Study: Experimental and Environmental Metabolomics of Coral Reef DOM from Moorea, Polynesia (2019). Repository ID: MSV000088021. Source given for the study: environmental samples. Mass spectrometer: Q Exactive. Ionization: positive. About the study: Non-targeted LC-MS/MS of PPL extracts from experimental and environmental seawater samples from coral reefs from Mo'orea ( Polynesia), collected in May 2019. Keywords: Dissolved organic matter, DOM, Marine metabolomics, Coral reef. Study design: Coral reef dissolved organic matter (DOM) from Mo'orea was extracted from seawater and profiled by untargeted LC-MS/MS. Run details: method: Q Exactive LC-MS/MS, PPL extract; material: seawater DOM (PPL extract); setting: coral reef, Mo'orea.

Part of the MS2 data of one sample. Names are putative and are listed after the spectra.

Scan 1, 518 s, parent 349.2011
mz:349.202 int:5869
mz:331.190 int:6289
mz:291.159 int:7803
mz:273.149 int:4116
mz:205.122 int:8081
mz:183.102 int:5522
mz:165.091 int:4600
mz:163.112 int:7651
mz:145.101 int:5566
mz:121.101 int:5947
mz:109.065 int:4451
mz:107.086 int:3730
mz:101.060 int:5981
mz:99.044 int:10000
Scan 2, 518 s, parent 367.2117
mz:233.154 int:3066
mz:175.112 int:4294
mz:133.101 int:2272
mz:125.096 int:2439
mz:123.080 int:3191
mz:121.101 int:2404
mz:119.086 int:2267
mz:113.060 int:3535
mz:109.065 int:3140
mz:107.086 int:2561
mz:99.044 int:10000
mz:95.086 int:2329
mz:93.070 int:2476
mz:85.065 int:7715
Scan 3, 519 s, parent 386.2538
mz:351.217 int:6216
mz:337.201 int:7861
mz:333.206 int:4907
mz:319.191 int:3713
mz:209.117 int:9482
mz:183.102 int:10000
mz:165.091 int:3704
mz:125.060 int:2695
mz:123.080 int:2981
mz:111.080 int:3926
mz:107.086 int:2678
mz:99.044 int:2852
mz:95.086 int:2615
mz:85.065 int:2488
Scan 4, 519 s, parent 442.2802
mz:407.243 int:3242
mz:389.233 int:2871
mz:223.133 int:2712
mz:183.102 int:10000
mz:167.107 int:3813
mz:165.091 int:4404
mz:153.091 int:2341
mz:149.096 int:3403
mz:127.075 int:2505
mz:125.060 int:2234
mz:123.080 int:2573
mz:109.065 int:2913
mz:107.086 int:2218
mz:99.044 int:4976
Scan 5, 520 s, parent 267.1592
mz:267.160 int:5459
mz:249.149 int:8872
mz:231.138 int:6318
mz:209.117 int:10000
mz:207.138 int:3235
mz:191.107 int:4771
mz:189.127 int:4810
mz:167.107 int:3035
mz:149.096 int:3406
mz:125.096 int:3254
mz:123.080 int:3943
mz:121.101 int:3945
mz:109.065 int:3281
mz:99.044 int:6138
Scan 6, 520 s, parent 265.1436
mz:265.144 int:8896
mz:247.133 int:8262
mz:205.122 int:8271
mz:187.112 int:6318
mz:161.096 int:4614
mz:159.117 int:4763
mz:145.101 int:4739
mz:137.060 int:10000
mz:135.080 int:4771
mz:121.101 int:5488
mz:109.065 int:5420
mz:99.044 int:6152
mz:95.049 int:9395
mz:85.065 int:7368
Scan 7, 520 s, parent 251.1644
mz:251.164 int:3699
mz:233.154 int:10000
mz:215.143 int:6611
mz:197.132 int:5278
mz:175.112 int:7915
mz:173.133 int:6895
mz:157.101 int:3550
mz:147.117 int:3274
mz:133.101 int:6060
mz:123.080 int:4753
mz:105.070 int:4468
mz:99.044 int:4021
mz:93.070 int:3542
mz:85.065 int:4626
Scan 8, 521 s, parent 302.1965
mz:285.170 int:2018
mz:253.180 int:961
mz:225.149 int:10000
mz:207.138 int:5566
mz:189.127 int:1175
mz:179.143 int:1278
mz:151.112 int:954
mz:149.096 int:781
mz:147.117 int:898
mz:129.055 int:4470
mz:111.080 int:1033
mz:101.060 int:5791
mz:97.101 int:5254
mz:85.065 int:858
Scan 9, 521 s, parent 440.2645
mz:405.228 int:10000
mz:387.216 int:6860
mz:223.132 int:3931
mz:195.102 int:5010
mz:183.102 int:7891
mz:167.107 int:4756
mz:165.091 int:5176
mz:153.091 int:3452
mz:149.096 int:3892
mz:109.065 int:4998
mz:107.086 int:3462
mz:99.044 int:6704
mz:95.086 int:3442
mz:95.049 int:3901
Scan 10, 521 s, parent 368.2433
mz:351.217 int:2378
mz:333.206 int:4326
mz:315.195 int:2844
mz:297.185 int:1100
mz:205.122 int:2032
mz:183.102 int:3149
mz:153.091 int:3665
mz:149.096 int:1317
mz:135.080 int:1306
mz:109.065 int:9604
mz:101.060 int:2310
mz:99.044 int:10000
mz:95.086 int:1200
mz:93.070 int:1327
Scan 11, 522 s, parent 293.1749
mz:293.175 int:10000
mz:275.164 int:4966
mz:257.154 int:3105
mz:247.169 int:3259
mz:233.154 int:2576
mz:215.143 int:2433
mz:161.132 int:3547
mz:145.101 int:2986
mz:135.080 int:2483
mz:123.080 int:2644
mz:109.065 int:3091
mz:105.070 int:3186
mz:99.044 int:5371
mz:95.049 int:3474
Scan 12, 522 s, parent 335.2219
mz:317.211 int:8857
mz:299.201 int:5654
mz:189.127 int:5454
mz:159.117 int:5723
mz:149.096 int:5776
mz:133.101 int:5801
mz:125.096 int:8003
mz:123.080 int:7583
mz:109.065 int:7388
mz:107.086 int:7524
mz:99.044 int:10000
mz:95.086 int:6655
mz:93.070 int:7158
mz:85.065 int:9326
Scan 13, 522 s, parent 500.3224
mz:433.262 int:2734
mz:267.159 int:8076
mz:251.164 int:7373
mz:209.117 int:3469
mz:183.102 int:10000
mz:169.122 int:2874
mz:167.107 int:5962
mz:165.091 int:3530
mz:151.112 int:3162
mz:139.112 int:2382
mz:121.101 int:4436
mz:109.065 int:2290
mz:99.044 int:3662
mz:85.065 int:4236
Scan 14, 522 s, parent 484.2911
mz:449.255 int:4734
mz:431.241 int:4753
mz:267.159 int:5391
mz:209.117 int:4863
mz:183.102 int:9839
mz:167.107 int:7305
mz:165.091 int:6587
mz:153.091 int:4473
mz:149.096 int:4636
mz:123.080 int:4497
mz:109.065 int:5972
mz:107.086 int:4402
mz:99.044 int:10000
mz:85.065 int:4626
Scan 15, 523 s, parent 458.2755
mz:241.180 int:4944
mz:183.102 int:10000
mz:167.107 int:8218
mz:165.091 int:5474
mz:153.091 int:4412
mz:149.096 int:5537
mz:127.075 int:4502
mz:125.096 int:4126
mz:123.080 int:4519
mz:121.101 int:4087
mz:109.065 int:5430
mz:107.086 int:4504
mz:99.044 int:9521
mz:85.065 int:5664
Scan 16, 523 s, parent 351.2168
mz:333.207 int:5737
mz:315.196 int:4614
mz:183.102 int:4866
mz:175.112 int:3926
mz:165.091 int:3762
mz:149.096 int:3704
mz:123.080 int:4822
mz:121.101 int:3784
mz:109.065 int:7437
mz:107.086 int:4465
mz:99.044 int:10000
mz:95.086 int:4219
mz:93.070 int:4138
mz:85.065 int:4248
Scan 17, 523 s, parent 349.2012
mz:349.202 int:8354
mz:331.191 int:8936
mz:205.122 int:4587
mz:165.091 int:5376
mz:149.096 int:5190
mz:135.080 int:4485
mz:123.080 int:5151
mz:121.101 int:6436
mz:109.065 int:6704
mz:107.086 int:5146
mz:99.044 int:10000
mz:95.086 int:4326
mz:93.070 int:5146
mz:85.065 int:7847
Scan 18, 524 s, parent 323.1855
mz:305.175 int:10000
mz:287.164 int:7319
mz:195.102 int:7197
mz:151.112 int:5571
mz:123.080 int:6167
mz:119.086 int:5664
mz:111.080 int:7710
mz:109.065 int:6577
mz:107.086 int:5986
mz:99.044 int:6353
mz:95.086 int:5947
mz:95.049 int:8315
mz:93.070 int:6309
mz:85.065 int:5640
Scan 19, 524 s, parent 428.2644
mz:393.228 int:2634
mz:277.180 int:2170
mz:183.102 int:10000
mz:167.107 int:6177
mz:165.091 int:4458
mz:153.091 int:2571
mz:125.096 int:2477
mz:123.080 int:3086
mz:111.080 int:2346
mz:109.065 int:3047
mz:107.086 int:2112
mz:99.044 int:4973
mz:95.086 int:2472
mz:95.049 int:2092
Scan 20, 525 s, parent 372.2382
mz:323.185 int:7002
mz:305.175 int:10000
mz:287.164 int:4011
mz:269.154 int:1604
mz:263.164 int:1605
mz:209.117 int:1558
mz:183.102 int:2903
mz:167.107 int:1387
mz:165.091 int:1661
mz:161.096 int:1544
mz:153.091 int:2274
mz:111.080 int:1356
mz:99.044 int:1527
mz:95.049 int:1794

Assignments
1 (349.2011): The ion is C20H29O5+.
Peak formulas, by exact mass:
349.202: C20H29O5+ precursor
331.190: C20H27O4+ (loss of H2O)
291.159: C17H23O4+ (loss of C3H6O)
273.149: C17H21O3+ (loss of C3H8O2)
205.122: C13H17O2+
163.112: C11H15O+
109.065: C7H9O+
107.086: C8H11+
101.060: C5H9O2+
99.044: C5H7O2+
2 (367.2117): The ion is C20H31O6+. (p = 0.97).
Peak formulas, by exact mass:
233.154: C15H21O2+
175.112: C12H15O+
119.086: C9H11+
113.060: C6H9O2+
109.065: C7H9O+
107.086: C8H11+
99.044: C5H7O2+
95.086: C7H11+
93.070: C7H9+
85.065: C5H9O+
3 (386.2538): The ion is C20H36NO6+. (p = 1.00).
Peak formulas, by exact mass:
351.217: C20H31O5+ (loss of H2O + NH3)
337.201: C19H29O5+ (loss of CH7NO)
333.206: C20H29O4+ (loss of 2 H2O + NH3)
319.191: C19H27O4+ (loss of CH9NO2)
209.117: C12H17O3+
111.080: C7H11O+
107.086: C8H11+
99.044: C5H7O2+
95.086: C7H11+
85.065: C5H9O+
4 (442.2802): Likely formula C23H36O7 ([M+NH4]+, ion C23H40NO7+).
Peak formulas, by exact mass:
407.243: C23H35O6+ (loss of H2O + NH3)
389.233: C23H33O5+ (loss of 2 H2O + NH3)
223.133: C13H19O3+
109.065: C7H9O+
107.086: C8H11+
99.044: C5H7O2+
5 (267.1592): The ion is C15H23O4+.
Peak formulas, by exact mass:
267.160: C15H23O4+ precursor
249.149: C15H21O3+ (loss of H2O)
231.138: C15H19O2+ (loss of 2 H2O)
209.117: C12H17O3+ (loss of C3H6O)
207.138: C13H19O2+ (loss of C2H4O2)
191.107: C12H15O2+ (loss of C3H8O2)
189.127: C13H17O+ (loss of C2H6O3)
109.065: C7H9O+
99.044: C5H7O2+
6 (265.1436): The ion is C15H21O4+. (p = 1.00).
Peak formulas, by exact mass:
265.144: C15H21O4+ precursor
247.133: C15H19O3+ (loss of H2O)
205.122: C13H17O2+ (loss of C2H4O2)
187.112: C13H15O+ (loss of C2H6O3)
161.096: C11H13O+
159.117: C12H15+
137.060: C8H9O2+
109.065: C7H9O+
99.044: C5H7O2+
95.049: C6H7O+
85.065: C5H9O+
7 (251.1644): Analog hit: parthenolide | C=C1C(=O)OC2C1CCC(C)=CCCC1(C)OC21 | [M+H]+ | delta +2.0157 | +H2. (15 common, 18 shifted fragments) Ion C15H23O3+, neutral C15H22O3. Treat the relationship as a lead only. Possibly an in-source product of 13.
Peak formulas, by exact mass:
251.164: C15H23O3+ precursor
233.154: C15H21O2+ (loss of H2O)
215.143: C15H19O+ (loss of 2 H2O)
197.132: C15H17+ (loss of 3 H2O)
175.112: C12H15O+ (loss of C3H8O2)
173.133: C13H17+ (loss of C2H6O3)
157.101: C12H13+ (loss of C3H10O3)
147.117: C11H15+
105.070: C8H9+
93.070: C7H9+
8 (302.1965): The ion is C15H28NO5+.
Peak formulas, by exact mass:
285.170: C15H25O5+ (loss of NH3)
225.149: C13H21O3+ (loss of C2H7NO2)
207.138: C13H19O2+ (loss of C2H9NO3)
189.127: C13H17O+
179.143: C12H19O+
151.112: C10H15O+
147.117: C11H15+
129.055: C6H9O3+
111.080: C7H11O+
101.060: C5H9O2+
97.101: C7H13+
85.065: C5H9O+
9 (440.2645): Likely formula C23H34O7 ([M+NH4]+, ion C23H38NO7+). (p = 0.99).
Peak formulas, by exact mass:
405.228: C23H33O6+ (loss of H2O + NH3)
387.216: C23H31O5+ (loss of 2 H2O + NH3)
223.132: C13H19O3+
195.102: C11H15O3+
109.065: C7H9O+
107.086: C8H11+
99.044: C5H7O2+
95.086: C7H11+
95.049: C6H7O+
10 (368.2433): Likely formula C20H30O5 ([M+NH4]+, ion C20H34NO5+). (p = 0.99).
Peak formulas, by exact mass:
351.217: C20H31O5+ (loss of NH3)
333.206: C20H29O4+ (loss of H2O + NH3)
315.195: C20H27O3+ (loss of 2 H2O + NH3)
297.185: C20H25O2+ (loss of H9NO3)
205.122: C13H17O2+
109.065: C7H9O+
101.060: C5H9O2+
99.044: C5H7O2+
95.086: C7H11+
93.070: C7H9+
11 (293.1749): The ion is C17H25O4+.
Peak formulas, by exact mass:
293.175: C17H25O4+ precursor
275.164: C17H23O3+ (loss of H2O)
257.154: C17H21O2+ (loss of 2 H2O)
247.169: C16H23O2+ (loss of CH2O2)
233.154: C15H21O2+ (loss of C2H4O2)
215.143: C15H19O+ (loss of C2H6O3)
161.132: C12H17+
109.065: C7H9O+
105.070: C8H9+
99.044: C5H7O2+
95.049: C6H7O+
12 (335.2219): The ion is C20H31O4+.
Peak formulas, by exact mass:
317.211: C20H29O3+ (loss of H2O)
299.201: C20H27O2+ (loss of 2 H2O)
189.127: C13H17O+
159.117: C12H15+
109.065: C7H9O+
107.086: C8H11+
99.044: C5H7O2+
95.086: C7H11+
93.070: C7H9+
85.065: C5H9O+
13 (500.3224): Likely formula C26H42O8 ([M+NH4]+, ion C26H46NO8+). (p = 0.91).
Peak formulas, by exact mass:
267.159: C15H23O4+
251.164: C15H23O3+
209.117: C12H17O3+
169.122: C10H17O2+
151.112: C10H15O+
139.112: C9H15O+
109.065: C7H9O+
99.044: C5H7O2+
85.065: C5H9O+
14 (484.2911): Likely formula C25H38O8 ([M+NH4]+, ion C25H42NO8+).
Peak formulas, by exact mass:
449.255: C25H37O7+ (loss of H2O + NH3)
267.159: C15H23O4+
209.117: C12H17O3+
109.065: C7H9O+
107.086: C8H11+
99.044: C5H7O2+
85.065: C5H9O+
15 (458.2755): Likely formula C23H36O8 ([M+NH4]+, ion C23H40NO8+). (p = 0.92).
Peak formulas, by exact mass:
241.180: C14H25O3+
109.065: C7H9O+
107.086: C8H11+
99.044: C5H7O2+
85.065: C5H9O+
16 (351.2168): The ion is C20H31O5+. Possibly an in-source product of 10.
Peak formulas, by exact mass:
333.207: C20H29O4+ (loss of H2O)
315.196: C20H27O3+ (loss of 2 H2O)
175.112: C12H15O+
109.065: C7H9O+
107.086: C8H11+
99.044: C5H7O2+
95.086: C7H11+
93.070: C7H9+
85.065: C5H9O+
17 (349.2012): The ion is C20H29O5+.
Peak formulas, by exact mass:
349.202: C20H29O5+ precursor
331.191: C20H27O4+ (loss of H2O)
205.122: C13H17O2+
109.065: C7H9O+
107.086: C8H11+
99.044: C5H7O2+
95.086: C7H11+
93.070: C7H9+
85.065: C5H9O+
18 (323.1855): The ion is C18H27O5+.
Peak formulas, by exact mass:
305.175: C18H25O4+ (loss of H2O)
287.164: C18H23O3+ (loss of 2 H2O)
195.102: C11H15O3+
151.112: C10H15O+
119.086: C9H11+
111.080: C7H11O+
109.065: C7H9O+
107.086: C8H11+
99.044: C5H7O2+
95.086: C7H11+
95.049: C6H7O+
93.070: C7H9+
85.065: C5H9O+
19 (428.2644): The ion is C22H38NO7+.
Peak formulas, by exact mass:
393.228: C22H33O6+ (loss of H2O + NH3)
277.180: C17H25O3+
111.080: C7H11O+
109.065: C7H9O+
107.086: C8H11+
99.044: C5H7O2+
95.086: C7H11+
95.049: C6H7O+
20 (372.2382): Likely formula C19H30O6 ([M+NH4]+, ion C19H34NO6+).
Peak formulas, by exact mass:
323.185: C18H27O5+ (loss of CH7NO)
305.175: C18H25O4+ (loss of CH9NO2)
287.164: C18H23O3+ (loss of CH11NO3)
269.154: C18H21O2+
263.164: C16H23O3+
209.117: C12H17O3+
161.096: C11H13O+
111.080: C7H11O+
99.044: C5H7O2+
95.049: C6H7O+
